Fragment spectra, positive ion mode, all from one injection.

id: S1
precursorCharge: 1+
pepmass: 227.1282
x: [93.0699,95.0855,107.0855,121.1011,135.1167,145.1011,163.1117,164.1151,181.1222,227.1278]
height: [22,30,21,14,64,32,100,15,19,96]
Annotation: Composition C12H19O4+; not identified further. (p = 1.00). RT = 3.3 min

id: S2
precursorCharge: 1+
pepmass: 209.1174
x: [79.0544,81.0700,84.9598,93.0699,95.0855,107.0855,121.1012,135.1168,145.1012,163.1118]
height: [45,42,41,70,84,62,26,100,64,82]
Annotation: Composition C12H17O3+; not identified further. (p = 1.00). RT = 3.4 min

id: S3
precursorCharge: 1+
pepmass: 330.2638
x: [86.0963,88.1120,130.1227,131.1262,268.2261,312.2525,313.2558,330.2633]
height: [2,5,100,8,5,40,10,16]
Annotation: Composition C18H36NO4+; not identified further. (p = 0.99). RT = 3.5 min

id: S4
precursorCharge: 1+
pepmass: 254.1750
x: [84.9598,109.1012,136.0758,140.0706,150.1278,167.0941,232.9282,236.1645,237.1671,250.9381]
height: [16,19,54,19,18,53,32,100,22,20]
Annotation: Ion C14H24NO3+, likely [M+H]+ of C14H23NO3; structure open. (p = 0.92). RT = 3.5 min

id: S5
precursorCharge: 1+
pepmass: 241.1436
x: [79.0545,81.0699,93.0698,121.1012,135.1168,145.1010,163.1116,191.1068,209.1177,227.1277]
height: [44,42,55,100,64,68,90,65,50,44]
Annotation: Ion C13H21O4+, likely [M+H]+ of C13H20O4; structure open. (p = 0.91). RT = 3.5 min

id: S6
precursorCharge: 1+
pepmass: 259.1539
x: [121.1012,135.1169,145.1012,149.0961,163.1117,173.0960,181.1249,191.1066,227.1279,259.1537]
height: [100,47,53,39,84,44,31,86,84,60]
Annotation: Composition C13H23O5+; not identified further. (p = 1.00). RT = 3.5 min

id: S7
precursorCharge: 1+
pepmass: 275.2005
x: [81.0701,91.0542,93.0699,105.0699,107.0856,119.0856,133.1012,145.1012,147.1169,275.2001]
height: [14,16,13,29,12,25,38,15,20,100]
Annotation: Composition C18H27O2+; not identified further. Class: Fatty Acyls. (p = 1.00). RT = 3.5 min

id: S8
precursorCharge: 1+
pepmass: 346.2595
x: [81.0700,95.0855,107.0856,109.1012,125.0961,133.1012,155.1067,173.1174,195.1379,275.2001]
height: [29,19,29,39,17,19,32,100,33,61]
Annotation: Ion C18H36NO5+, likely [M+NH4]+ of C18H32O5; structure open. Class: Fatty Acyls. (p = 0.98). RT = 3.6 min

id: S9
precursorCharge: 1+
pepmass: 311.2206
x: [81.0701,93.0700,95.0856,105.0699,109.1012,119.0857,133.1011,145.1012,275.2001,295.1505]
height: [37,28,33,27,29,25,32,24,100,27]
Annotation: Composition C18H31O4+; not identified further. Class: Fatty Acyls. (p = 1.00). RT = 3.6 min

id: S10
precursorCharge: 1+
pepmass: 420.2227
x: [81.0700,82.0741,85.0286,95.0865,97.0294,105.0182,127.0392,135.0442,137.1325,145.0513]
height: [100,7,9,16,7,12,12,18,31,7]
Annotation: Ion C19H34NO9+, likely [M+NH4]+ of C19H30O9; structure open. (p = 0.96). RT = 3.6 min.
Possible structures for C19H30O9 [M+NH4]+ (probability): 0.44 C=CC(C)(CCC=C(C)C)OC1OC(COC(=O)CC(=O)O)C(O)C(O)C1O; 0.33 CC(C)=CCCC(C)=CCOC1OC(COC(=O)CC(=O)O)C(O)C(O)C1O; 0.23 something else

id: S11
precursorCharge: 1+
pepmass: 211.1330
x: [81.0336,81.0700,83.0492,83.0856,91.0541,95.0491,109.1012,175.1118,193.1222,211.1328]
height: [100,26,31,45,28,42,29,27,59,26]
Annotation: Composition C12H19O3+; not identified further. (p = 1.00). RT = 3.6 min

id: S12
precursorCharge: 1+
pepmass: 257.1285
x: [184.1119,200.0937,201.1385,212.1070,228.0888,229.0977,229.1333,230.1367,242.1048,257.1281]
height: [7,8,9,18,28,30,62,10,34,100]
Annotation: Composition C15H17N2O2+; not identified further. (p = 1.00). RT = 3.6 min

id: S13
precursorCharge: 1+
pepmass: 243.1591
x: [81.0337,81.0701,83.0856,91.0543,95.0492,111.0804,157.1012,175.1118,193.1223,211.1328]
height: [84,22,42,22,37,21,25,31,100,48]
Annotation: Ion C13H23O4+, likely [M+H]+ of C13H22O4; structure open. (p = 0.96). RT = 3.6 min

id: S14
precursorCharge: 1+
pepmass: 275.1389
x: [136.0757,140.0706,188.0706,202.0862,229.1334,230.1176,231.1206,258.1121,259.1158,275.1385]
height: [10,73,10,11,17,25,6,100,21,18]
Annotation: Composition C15H19N2O3+; not identified further. (p = 0.98). RT = 3.7 min

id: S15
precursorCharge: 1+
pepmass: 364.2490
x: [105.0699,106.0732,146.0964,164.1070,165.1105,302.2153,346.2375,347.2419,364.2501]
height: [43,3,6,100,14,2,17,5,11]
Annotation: Best ion formula, uncertain: C21H34NO4+. (p = 0.65). RT = 3.7 min

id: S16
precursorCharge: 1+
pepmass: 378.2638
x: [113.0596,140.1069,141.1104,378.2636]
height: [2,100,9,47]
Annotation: Composition C22H36NO4+; not identified further. (p = 0.99). RT = 3.8 min

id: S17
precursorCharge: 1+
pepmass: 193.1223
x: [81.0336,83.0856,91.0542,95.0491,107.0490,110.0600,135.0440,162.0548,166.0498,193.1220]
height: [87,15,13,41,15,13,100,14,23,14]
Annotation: Composition C12H17O2+; not identified further. May be an in-source fragment. (p = 0.98). RT = 3.8 min

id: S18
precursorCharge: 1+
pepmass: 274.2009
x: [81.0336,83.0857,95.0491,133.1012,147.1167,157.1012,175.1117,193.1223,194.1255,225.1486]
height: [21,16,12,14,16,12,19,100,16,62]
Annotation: Ion C14H28NO4+, likely [M+NH4]+ of C14H24O4; structure open. (p = 0.98). RT = 3.8 min.
Possible structures for C14H24O4 [M+NH4]+ (probability): 0.21 methyl 7-(2-methoxy-5-oxocyclopentyl)heptanoate, COC(=O)CCCCCCC1C(=O)CCC1OC; 0.09 dimethyl (E)-dodec-2-enedioate, COC(=O)C=CCCCCCCCCC(=O)OC; 0.70 something else

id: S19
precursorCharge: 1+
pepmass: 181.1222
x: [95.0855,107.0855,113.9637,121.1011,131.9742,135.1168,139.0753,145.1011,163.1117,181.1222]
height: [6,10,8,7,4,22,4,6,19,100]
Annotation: Composition C11H17O2+; not identified further. Class: Benzofurans. May be an in-source fragment. (p = 1.00). RT = 3.8 min

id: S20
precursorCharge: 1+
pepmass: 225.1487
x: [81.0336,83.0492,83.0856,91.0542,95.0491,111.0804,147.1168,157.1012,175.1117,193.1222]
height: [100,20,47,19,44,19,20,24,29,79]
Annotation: Ion C13H21O3+, likely [M+H]+ of C13H20O3; structure open. (p = 0.99). RT = 3.8 min.
Possible structures for C13H20O3 [M+H]+ (probability): 0.35 methyl 8-(furan-2-yl)octanoate, COC(=O)CCCCCCCc1ccco1; 0.65 something else

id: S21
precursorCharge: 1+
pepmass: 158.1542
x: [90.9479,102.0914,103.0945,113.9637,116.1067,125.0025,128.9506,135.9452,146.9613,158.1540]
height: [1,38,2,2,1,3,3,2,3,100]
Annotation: Ion C9H20NO+, likely [M+H]+ of C9H19NO; structure open. (p = 0.97). RT = 4.0 min

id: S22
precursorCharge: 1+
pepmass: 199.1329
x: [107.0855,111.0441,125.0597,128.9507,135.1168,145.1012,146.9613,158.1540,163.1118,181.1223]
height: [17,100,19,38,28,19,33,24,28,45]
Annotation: Ion C11H19O3+, likely [M+H]+ of C11H18O3; structure open. (p = 0.98). RT = 4.0 min

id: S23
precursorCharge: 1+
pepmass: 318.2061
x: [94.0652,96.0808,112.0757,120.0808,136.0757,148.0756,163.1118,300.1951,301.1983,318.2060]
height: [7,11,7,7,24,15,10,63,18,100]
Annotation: Composition C19H28NO3+; not identified further. (p = 1.00). RT = 4.1 min

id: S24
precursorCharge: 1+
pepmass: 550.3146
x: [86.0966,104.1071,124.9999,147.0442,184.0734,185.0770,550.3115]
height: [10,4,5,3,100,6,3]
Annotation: Composition C26H49NO9P+; not identified further. Class: Glycerophospholipids. (p = 0.92). RT = 4.1 min

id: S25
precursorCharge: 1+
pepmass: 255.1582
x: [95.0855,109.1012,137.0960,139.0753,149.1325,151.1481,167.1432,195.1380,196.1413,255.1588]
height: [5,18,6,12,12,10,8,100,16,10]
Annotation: Composition C14H23O4+; not identified further. (p = 0.99). RT = 4.1 min

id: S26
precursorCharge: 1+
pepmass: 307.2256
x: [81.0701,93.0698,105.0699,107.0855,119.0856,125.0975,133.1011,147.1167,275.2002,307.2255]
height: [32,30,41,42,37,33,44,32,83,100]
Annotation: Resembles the [M+H-2H2O]+ spectrum of FA 18:2;O3 (m/z 293.2111); the precursor differs by +CH2. Ion formula C19H31O3+. The link is tentative. RT = 4.2 min

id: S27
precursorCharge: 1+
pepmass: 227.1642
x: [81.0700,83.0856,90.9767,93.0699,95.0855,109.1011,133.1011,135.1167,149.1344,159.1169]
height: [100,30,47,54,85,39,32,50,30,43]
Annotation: Composition C13H23O3+; not identified further. (p = 1.00). RT = 4.2 min

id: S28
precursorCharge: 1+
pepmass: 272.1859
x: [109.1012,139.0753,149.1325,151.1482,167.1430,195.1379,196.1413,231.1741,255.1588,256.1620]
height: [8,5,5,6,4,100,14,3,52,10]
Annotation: Ion C14H26NO4+, likely [M+NH4]+ of C14H22O4; structure open. (p = 0.99). RT = 4.2 min.
Possible structures for C14H22O4 [M+NH4]+ (probability): 0.17 CCC1(C(C)C)OC(=O)C(=C(C)OC(C)=O)C1C; 0.06 CC(C)(C)CC(C)(C)C1=CC(=O)OC1CC(=O)O; 0.05 CCC1(CC)OC(=O)C(=C(C)OC(C)=O)C1(C)C; 0.72 something else

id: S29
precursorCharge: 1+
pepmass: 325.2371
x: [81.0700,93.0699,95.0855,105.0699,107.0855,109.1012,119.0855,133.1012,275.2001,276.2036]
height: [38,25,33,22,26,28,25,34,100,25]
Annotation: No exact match. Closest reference: FA 18:2;O3 ([M+H-H2O]+ 311.2217), shifted by +14.0157 (+CH2). Ion formula C19H33O4+. Reads as one more CH2 (methylated form or homolog). The link is tentative. RT = 4.2 min

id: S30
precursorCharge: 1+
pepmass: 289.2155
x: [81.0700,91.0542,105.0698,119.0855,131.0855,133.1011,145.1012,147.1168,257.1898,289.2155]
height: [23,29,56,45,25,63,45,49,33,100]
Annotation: Composition C19H29O2+; not identified further. (p = 1.00). RT = 4.2 min

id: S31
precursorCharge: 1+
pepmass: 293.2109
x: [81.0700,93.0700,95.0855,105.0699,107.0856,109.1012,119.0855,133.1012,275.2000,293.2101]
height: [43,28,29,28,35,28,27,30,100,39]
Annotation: Composition C18H29O3+; not identified further. Class: Fatty Acyls. (p = 1.00). RT = 4.2 min

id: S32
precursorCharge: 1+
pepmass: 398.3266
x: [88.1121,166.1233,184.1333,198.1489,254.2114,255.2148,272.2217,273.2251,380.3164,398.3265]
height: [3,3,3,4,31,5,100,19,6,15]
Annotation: Best ion formula, uncertain: C23H44NO4+. (p = 0.86). RT = 4.2 min

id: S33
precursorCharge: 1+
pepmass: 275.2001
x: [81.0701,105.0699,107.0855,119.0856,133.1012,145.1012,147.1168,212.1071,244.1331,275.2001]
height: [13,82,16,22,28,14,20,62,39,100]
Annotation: Composition C18H27O2+; not identified further. (p = 1.00). RT = 4.2 min

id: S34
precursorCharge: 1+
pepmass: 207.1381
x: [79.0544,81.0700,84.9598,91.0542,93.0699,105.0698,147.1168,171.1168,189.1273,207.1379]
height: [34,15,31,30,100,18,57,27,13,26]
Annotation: Composition C13H19O2+; not identified further. (p = 1.00). RT = 4.2 min

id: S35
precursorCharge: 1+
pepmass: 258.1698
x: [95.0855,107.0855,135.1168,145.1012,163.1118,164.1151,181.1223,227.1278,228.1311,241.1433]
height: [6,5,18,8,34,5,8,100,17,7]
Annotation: Ion C13H24NO4+, likely [M+NH4]+ of C13H20O4; structure open. (p = 0.99). RT = 4.2 min

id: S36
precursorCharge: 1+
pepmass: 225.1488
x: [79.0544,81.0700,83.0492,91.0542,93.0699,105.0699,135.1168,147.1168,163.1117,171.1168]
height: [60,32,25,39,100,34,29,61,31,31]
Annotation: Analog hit: Brassylic acid | O=C(O)CCCCCCCCCCCC(=O)O | [M+H-H2O]+ | delta -2.0157 | -H2. That gives C13H21O3+. The scaffold is a hypothesis. RT = 4.3 min

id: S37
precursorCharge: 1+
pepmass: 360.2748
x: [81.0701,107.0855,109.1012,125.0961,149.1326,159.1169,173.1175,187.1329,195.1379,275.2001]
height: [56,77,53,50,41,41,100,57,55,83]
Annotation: Ion C19H38NO5+, likely [M+NH4]+ of C19H34O5; structure open. Class: Fatty Acyls. (p = 0.98). RT = 4.3 min

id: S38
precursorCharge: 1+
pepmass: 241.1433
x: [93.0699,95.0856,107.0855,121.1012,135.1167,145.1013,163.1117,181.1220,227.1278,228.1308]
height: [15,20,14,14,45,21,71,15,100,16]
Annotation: Ion C13H21O4+, likely [M+H]+ of C13H20O4; structure open. (p = 0.99). RT = 4.3 min

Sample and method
Species: Zea mays with Bacillus subtilis
Acquired on: Q-Exactive
Preparation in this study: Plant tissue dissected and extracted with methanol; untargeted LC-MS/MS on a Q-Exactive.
Treatment: Bacillus subtilis inoculation
Extract: methanol
Material: corn plant tissue
Project: Corn-Bacillus Interaction V
MassIVE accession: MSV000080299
